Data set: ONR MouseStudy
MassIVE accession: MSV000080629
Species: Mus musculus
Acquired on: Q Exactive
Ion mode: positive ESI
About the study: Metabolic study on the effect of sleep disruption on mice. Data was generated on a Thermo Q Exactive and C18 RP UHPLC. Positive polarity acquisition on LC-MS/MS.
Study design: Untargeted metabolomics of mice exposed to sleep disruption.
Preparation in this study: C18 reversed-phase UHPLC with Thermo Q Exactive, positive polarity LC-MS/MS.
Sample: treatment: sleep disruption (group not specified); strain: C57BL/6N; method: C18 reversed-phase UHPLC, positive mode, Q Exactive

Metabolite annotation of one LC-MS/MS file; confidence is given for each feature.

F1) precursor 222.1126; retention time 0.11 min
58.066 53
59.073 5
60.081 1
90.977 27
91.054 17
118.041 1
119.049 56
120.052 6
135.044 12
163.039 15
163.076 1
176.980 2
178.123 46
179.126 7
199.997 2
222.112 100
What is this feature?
The ion is C12H16NO3+.
Possible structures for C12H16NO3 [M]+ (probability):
- 9% C[N+](C)(C)CC(=O)c1ccc(C(=O)O)cc1 (in silico)
- 7% C[N+](C)(C)C(C(=O)O)C(=O)c1ccccc1 (in silico)
- 84% something else
Peak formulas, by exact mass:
- 58.066 C3H8N+
- 91.054 C7H7+
- 119.049 C8H7O+
- 135.044 C8H7O2+
- 163.039 C9H7O3+
- 178.123 C11H16NO+
- 222.112 C12H16NO3+ (precursor)

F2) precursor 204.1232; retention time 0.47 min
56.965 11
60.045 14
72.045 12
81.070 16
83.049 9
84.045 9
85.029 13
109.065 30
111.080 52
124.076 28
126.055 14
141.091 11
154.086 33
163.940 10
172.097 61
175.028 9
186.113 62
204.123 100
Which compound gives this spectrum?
Tentative composition C9H18NO4+.
Peak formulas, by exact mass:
- 60.045 C2H6NO+
- 72.045 C3H6NO+
- 81.070 C6H9+
- 83.049 C5H7O+
- 84.045 C4H6NO+
- 85.029 C4H5O2+
- 109.065 C7H9O+
- 111.080 C7H11O+
- 124.076 C7H10NO+
- 126.055 C6H8NO2+
- 141.091 C8H13O2+
- 154.086 C8H12NO2+
- 172.097 C8H14NO3+
- 186.113 C9H16NO3+
- 204.123 C9H18NO4+ (precursor)

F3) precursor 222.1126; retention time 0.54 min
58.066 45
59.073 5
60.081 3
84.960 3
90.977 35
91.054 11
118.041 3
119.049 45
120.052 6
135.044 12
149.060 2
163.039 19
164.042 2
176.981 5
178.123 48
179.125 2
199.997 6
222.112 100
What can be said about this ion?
The ion is C12H16NO3+.
Possible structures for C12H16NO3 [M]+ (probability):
- 9% C[N+](C)(C)CC(=O)c1ccc(C(=O)O)cc1 (in silico)
- 7% C[N+](C)(C)C(C(=O)O)C(=O)c1ccccc1 (in silico)
- 84% something else
Peak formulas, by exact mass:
- 58.066 C3H8N+
- 60.081 C3H10N+
- 91.054 C7H7+
- 119.049 C8H7O+
- 135.044 C8H7O2+
- 163.039 C9H7O3+
- 178.123 C11H16NO+
- 222.112 C12H16NO3+ (precursor)

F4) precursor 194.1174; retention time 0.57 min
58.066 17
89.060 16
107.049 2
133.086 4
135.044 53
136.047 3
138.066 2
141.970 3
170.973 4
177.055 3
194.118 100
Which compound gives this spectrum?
The ion is C11H16NO2+.
Possible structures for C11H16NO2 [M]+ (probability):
- 15% (4-carboxyphenyl)methyl-trimethylazanium, C[N+](C)(C)Cc1ccc(C(=O)O)cc1
- 85% something else
Peak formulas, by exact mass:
- 58.066 C3H8N+
- 107.049 C7H7O+
- 135.044 C8H7O2+
- 194.118 C11H16NO2+ (precursor)

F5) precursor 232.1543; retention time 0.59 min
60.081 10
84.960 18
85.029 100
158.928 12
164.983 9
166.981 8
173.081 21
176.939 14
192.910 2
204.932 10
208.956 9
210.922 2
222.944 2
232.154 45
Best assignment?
Lipid: CAR 4:0 (C11H21NO4, [M+H]+).
Peak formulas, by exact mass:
- 60.081 C3H10N+
- 85.029 C4H5O2+
- 173.081 C8H13O4+
- 232.154 C11H22NO4+ (precursor)

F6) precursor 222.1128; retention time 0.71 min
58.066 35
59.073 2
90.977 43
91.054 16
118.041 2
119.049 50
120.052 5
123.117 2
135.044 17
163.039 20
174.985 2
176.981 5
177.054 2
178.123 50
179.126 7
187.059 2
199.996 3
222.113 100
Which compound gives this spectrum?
The ion is C12H16NO3+.
Possible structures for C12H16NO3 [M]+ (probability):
- 9% C[N+](C)(C)CC(=O)c1ccc(C(=O)O)cc1 (in silico)
- 7% C[N+](C)(C)C(C(=O)O)C(=O)c1ccccc1 (in silico)
- 84% something else
Peak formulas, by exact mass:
- 58.066 C3H8N+
- 91.054 C7H7+
- 119.049 C8H7O+
- 135.044 C8H7O2+
- 163.039 C9H7O3+
- 178.123 C11H16NO+
- 222.113 C12H16NO3+ (precursor)

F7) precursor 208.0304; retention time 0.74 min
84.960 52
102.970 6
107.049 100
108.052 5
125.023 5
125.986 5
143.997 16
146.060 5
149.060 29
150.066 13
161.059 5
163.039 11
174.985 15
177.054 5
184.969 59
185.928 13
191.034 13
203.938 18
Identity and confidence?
No confident match or formula.

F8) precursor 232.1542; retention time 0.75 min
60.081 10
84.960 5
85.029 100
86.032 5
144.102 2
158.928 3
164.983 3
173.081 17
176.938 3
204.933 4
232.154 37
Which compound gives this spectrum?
C11H21NO4, seen as [M+H]+: CAR 4:0. Compound class: acylcarnitine.
Peak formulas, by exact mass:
- 60.081 C3H10N+
- 85.029 C4H5O2+
- 144.102 C7H14NO2+
- 173.081 C8H13O4+
- 232.154 C11H22NO4+ (precursor)

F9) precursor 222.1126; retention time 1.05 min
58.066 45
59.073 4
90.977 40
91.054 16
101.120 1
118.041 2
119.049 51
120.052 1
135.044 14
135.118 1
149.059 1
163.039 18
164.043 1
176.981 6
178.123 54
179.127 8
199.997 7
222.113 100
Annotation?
The ion is C12H16NO3+.
Possible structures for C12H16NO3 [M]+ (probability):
- 9% C[N+](C)(C)CC(=O)c1ccc(C(=O)O)cc1 (in silico)
- 7% C[N+](C)(C)C(C(=O)O)C(=O)c1ccccc1 (in silico)
- 84% something else
Peak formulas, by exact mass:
- 58.066 C3H8N+
- 91.054 C7H7+
- 119.049 C8H7O+
- 135.044 C8H7O2+
- 163.039 C9H7O3+
- 178.123 C11H16NO+
- 222.113 C12H16NO3+ (precursor)

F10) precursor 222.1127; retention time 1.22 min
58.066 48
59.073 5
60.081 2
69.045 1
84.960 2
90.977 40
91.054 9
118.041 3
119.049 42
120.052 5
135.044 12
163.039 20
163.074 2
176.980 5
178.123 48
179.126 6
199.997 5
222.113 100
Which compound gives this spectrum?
The ion is C12H16NO3+.
Possible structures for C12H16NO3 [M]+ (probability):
- 9% C[N+](C)(C)CC(=O)c1ccc(C(=O)O)cc1 (in silico)
- 7% C[N+](C)(C)C(C(=O)O)C(=O)c1ccccc1 (in silico)
- 84% something else
Peak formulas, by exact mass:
- 58.066 C3H8N+
- 91.054 C7H7+
- 119.049 C8H7O+
- 135.044 C8H7O2+
- 163.039 C9H7O3+
- 178.123 C11H16NO+
- 222.113 C12H16NO3+ (precursor)

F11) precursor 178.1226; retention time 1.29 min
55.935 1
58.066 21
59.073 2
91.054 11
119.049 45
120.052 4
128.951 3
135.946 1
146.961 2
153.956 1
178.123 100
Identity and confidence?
The ion is C11H16NO+. Likely class: Benzene and substituted derivatives.
Possible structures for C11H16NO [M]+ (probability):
- 18% (3-formylphenyl)methyl-trimethylazanium, C[N+](C)(C)Cc1cccc(C=O)c1
- 18% (2-formylphenyl)methyl-trimethylazanium, C[N+](C)(C)Cc1ccccc1C=O
- 16% trimethyl(phenacyl)azanium, C[N+](C)(C)CC(=O)c1ccccc1
- 4% (4-formylphenyl)methyl-trimethylazanium, C[N+](C)(C)Cc1ccc(C=O)cc1
- 44% something else
Peak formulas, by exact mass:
- 58.066 C3H8N+
- 91.054 C7H7+
- 119.049 C8H7O+
- 178.123 C11H16NO+ (precursor)

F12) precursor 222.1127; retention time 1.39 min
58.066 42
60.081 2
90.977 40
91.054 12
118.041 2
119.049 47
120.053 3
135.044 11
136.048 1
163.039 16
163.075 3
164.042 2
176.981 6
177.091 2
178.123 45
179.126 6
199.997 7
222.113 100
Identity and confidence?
The ion is C12H16NO3+.
Possible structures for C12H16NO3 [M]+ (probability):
- 9% C[N+](C)(C)CC(=O)c1ccc(C(=O)O)cc1 (in silico)
- 7% C[N+](C)(C)C(C(=O)O)C(=O)c1ccccc1 (in silico)
- 84% something else
Peak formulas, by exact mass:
- 58.066 C3H8N+
- 60.081 C3H10N+
- 91.054 C7H7+
- 119.049 C8H7O+
- 135.044 C8H7O2+
- 163.039 C9H7O3+
- 163.075 C10H11O2+
- 178.123 C11H16NO+
- 222.113 C12H16NO3+ (precursor)

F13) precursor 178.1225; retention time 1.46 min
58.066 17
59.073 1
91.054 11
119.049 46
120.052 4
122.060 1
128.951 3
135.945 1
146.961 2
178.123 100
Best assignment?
The ion is C11H16NO+. Likely class: Benzene and substituted derivatives.
Possible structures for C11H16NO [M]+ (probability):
- 18% (3-formylphenyl)methyl-trimethylazanium, C[N+](C)(C)Cc1cccc(C=O)c1
- 18% (2-formylphenyl)methyl-trimethylazanium, C[N+](C)(C)Cc1ccccc1C=O
- 16% trimethyl(phenacyl)azanium, C[N+](C)(C)CC(=O)c1ccccc1
- 4% (4-formylphenyl)methyl-trimethylazanium, C[N+](C)(C)Cc1ccc(C=O)cc1
- 44% something else
Peak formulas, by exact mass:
- 58.066 C3H8N+
- 91.054 C7H7+
- 119.049 C8H7O+
- 178.123 C11H16NO+ (precursor)

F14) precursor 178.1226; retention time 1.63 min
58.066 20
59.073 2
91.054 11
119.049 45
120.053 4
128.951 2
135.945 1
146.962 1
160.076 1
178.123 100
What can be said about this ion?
The ion is C11H16NO+. Likely class: Benzene and substituted derivatives.
Possible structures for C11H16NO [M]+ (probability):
- 18% (3-formylphenyl)methyl-trimethylazanium, C[N+](C)(C)Cc1cccc(C=O)c1
- 18% (2-formylphenyl)methyl-trimethylazanium, C[N+](C)(C)Cc1ccccc1C=O
- 16% trimethyl(phenacyl)azanium, C[N+](C)(C)CC(=O)c1ccccc1
- 4% (4-formylphenyl)methyl-trimethylazanium, C[N+](C)(C)Cc1ccc(C=O)cc1
- 44% something else
Peak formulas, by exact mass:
- 58.066 C3H8N+
- 91.054 C7H7+
- 119.049 C8H7O+
- 178.123 C11H16NO+ (precursor)

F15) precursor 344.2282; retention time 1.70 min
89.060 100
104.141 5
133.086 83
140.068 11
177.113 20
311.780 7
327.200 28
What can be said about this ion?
C14H30O8, seen as [M+NH4]+; assigned to heptaethylene glycol, OCCOCCOCCOCCOCCOCCOCCO. Likely class: Organooxygen compounds.
Possible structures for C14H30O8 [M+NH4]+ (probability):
- 95% heptaethylene glycol, OCCOCCOCCOCCOCCOCCOCCO
- 5% something else
Peak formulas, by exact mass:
- 89.060 C4H9O2+
- 133.086 C6H13O3+
- 177.113 C8H17O4+
- 327.200 C14H31O8+

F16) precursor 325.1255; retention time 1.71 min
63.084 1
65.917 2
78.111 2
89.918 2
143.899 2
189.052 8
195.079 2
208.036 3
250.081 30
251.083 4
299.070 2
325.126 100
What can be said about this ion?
Unassigned.

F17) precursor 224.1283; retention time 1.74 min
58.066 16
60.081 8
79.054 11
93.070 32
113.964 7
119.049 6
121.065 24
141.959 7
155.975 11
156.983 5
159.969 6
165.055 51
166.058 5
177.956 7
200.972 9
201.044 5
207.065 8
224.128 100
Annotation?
The ion is C12H18NO3+.
Peak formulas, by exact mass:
- 58.066 C3H8N+
- 60.081 C3H10N+
- 79.054 C6H7+
- 93.070 C7H9+
- 119.049 C8H7O+
- 121.065 C8H9O+
- 165.055 C9H9O3+
- 224.128 C12H18NO3+ (precursor)

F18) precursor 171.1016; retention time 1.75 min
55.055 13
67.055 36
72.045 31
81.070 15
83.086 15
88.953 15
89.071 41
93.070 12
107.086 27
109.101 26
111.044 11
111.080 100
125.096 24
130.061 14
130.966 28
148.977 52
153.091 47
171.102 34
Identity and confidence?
Likely formula C9H14O3 ([M+H]+, ion C9H15O3+).
Peak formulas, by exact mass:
- 55.055 C4H7+
- 67.055 C5H7+
- 81.070 C6H9+
- 83.086 C6H11+
- 93.070 C7H9+
- 107.086 C8H11+
- 109.101 C8H13+
- 111.044 C6H7O2+
- 111.080 C7H11O+
- 125.096 C8H13O+
- 153.091 C9H13O2+
- 171.102 C9H15O3+ (precursor)

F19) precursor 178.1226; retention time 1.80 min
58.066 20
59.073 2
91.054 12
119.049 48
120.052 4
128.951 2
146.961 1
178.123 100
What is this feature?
The ion is C11H16NO+. Likely class: Benzene and substituted derivatives.
Possible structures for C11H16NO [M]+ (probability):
- 18% (3-formylphenyl)methyl-trimethylazanium, C[N+](C)(C)Cc1cccc(C=O)c1
- 18% (2-formylphenyl)methyl-trimethylazanium, C[N+](C)(C)Cc1ccccc1C=O
- 16% trimethyl(phenacyl)azanium, C[N+](C)(C)CC(=O)c1ccccc1
- 4% (4-formylphenyl)methyl-trimethylazanium, C[N+](C)(C)Cc1ccc(C=O)cc1
- 44% something else
Peak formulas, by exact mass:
- 58.066 C3H8N+
- 91.054 C7H7+
- 119.049 C8H7O+
- 178.123 C11H16NO+ (precursor)

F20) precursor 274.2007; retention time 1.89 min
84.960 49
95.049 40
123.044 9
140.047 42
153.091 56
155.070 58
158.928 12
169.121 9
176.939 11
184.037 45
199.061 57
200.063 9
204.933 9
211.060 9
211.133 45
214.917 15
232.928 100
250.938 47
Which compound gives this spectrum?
Unknown.

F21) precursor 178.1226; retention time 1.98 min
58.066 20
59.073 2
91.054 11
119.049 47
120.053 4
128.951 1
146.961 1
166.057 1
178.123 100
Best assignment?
The ion is C11H16NO+. Likely class: Benzene and substituted derivatives.
Possible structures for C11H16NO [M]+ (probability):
- 34% (3-formylphenyl)methyl-trimethylazanium, C[N+](C)(C)Cc1cccc(C=O)c1
- 27% (2-formylphenyl)methyl-trimethylazanium, C[N+](C)(C)Cc1ccccc1C=O
- 16% trimethyl(phenacyl)azanium, C[N+](C)(C)CC(=O)c1ccccc1
- 4% (4-formylphenyl)methyl-trimethylazanium, C[N+](C)(C)Cc1ccc(C=O)cc1
- 19% something else
Peak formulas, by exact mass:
- 58.066 C3H8N+
- 91.054 C7H7+
- 119.049 C8H7O+
- 178.123 C11H16NO+ (precursor)

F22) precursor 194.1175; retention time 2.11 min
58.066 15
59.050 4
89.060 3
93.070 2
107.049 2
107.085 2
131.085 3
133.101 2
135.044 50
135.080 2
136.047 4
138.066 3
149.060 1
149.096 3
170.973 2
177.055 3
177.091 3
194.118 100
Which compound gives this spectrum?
The ion is C11H16NO2+.
Possible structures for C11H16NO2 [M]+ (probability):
- 15% (4-carboxyphenyl)methyl-trimethylazanium, C[N+](C)(C)Cc1ccc(C(=O)O)cc1
- 85% something else
Peak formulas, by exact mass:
- 58.066 C3H8N+
- 59.050 C3H7O+
- 107.049 C7H7O+
- 131.085 C10H11+
- 135.044 C8H7O2+
- 135.080 C9H11O+
- 149.096 C10H13O+
- 177.091 C11H13O2+
- 194.118 C11H16NO2+ (precursor)

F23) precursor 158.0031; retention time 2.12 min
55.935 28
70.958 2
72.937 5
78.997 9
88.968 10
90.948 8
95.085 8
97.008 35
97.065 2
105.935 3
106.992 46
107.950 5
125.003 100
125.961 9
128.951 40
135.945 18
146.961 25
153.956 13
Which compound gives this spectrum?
No annotation.

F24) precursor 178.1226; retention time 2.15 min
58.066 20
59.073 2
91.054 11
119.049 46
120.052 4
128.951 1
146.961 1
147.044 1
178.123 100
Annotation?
The ion is C11H16NO+. Likely class: Benzene and substituted derivatives.
Possible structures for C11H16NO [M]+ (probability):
- 34% (3-formylphenyl)methyl-trimethylazanium, C[N+](C)(C)Cc1cccc(C=O)c1
- 27% (2-formylphenyl)methyl-trimethylazanium, C[N+](C)(C)Cc1ccccc1C=O
- 16% trimethyl(phenacyl)azanium, C[N+](C)(C)CC(=O)c1ccccc1
- 4% (4-formylphenyl)methyl-trimethylazanium, C[N+](C)(C)Cc1ccc(C=O)cc1
- 19% something else
Peak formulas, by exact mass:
- 58.066 C3H8N+
- 91.054 C7H7+
- 119.049 C8H7O+
- 178.123 C11H16NO+ (precursor)

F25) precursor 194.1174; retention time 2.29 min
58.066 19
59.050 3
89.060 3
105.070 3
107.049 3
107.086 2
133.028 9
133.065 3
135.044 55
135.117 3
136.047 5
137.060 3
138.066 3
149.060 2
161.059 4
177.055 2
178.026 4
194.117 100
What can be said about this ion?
The ion is C11H16NO2+.
Possible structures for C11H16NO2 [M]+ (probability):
- 15% (4-carboxyphenyl)methyl-trimethylazanium, C[N+](C)(C)Cc1ccc(C(=O)O)cc1
- 85% something else
Peak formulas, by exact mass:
- 58.066 C3H8N+
- 59.050 C3H7O+
- 105.070 C8H9+
- 107.049 C7H7O+
- 133.065 C9H9O+
- 135.044 C8H7O2+
- 135.117 C10H15+
- 137.060 C8H9O2+
- 194.117 C11H16NO2+ (precursor)

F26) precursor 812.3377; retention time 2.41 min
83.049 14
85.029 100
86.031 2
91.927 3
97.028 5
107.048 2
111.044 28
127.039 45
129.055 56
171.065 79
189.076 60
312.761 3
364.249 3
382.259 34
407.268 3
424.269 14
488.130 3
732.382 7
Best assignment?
Unknown.

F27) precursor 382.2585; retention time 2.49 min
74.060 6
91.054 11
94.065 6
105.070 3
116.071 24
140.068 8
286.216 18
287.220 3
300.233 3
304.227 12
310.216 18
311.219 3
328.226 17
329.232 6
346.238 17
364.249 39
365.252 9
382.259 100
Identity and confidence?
Likely formula C21H35NO5 ([M+H]+, ion C21H36NO5+).
Possible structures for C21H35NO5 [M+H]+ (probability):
- 6% OCC1C(O)C(O)C(O)C(O)N1CCCCCCCCCc1ccccc1
- 5% OCC1NC(CCCCCCCCCc2ccc(O)cc2)C(O)C(O)C1O
- 89% something else
Peak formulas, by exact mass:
- 74.060 C3H8NO+
- 91.054 C7H7+
- 94.065 C6H8N+
- 105.070 C8H9+
- 116.071 C5H10NO2+
- 286.216 C19H28NO+
- 300.233 C20H30NO+
- 304.227 C19H30NO2+
- 310.216 C21H28NO+
- 328.226 C21H30NO2+
- 346.238 C21H32NO3+
- 364.249 C21H34NO4+
- 382.259 C21H36NO5+ (precursor)

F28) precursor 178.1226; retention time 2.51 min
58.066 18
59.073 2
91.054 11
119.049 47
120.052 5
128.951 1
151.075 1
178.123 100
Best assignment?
The ion is C11H16NO+. Likely class: Benzene and substituted derivatives.
Possible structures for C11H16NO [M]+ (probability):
- 18% (3-formylphenyl)methyl-trimethylazanium, C[N+](C)(C)Cc1cccc(C=O)c1
- 18% (2-formylphenyl)methyl-trimethylazanium, C[N+](C)(C)Cc1ccccc1C=O
- 16% trimethyl(phenacyl)azanium, C[N+](C)(C)CC(=O)c1ccccc1
- 4% (4-formylphenyl)methyl-trimethylazanium, C[N+](C)(C)Cc1ccc(C=O)cc1
- 44% something else
Peak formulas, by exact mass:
- 58.066 C3H8N+
- 91.054 C7H7+
- 119.049 C8H7O+
- 178.123 C11H16NO+ (precursor)

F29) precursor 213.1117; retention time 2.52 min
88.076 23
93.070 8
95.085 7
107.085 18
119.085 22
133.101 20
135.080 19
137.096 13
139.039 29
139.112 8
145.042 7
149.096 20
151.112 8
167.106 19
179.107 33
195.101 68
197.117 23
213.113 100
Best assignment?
Likely formula C11H16O4 ([M+H]+, ion C11H17O4+).
Peak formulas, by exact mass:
- 93.070 C7H9+
- 95.085 C7H11+
- 107.085 C8H11+
- 119.085 C9H11+
- 133.101 C10H13+
- 135.080 C9H11O+
- 137.096 C9H13O+
- 139.039 C7H7O3+
- 139.112 C9H15O+
- 149.096 C10H13O+
- 151.112 C10H15O+
- 167.106 C10H15O2+
- 195.101 C11H15O3+
- 213.113 C11H17O4+ (precursor)
